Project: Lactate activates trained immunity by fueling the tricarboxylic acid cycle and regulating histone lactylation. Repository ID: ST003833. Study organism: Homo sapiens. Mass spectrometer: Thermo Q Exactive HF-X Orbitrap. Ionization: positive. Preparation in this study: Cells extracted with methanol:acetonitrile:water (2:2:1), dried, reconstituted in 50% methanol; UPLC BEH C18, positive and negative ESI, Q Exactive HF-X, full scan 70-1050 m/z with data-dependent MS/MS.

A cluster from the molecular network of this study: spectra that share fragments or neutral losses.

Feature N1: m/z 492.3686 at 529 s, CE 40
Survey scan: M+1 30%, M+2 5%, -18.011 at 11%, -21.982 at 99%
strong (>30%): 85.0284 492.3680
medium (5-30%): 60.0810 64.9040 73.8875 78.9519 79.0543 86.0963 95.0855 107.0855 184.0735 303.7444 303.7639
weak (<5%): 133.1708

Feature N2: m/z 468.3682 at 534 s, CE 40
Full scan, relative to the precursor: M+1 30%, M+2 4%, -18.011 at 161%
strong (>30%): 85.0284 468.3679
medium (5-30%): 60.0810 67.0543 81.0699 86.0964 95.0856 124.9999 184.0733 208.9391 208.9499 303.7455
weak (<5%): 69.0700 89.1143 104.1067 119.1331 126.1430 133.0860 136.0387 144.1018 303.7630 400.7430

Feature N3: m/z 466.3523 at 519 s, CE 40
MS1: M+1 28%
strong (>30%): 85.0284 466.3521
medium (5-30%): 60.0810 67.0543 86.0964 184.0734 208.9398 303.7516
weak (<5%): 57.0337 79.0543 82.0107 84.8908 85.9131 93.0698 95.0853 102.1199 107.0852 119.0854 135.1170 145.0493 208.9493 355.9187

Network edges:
N2 vs N3: delta m/z 2.0159, +H2
N1 vs N2: delta m/z 24.0004, +C2

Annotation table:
N2: [M+H]+ of CAR 20:2;O, C27H49NO5 (rule-based lipid annotation). Only the carbons, unsaturation and extra oxygens of the chain are known.
N3: Fragment formulas: 145.0493 C6H9O4+, 93.0698 C7H9+, 86.0964 C5H12N+, 85.0284 C4H5O2+, 67.0543 C5H7+, 60.0810 C3H10N+. [M+H]+ of CAR 20:3;O, C27H47NO5 (rule-based lipid annotation).
N1: CAR 22:4;O, C29H49NO5, [M+H]+; acylcarnitine by its class-specific fragments. Only the carbons, unsaturation and extra oxygens of the chain are known.
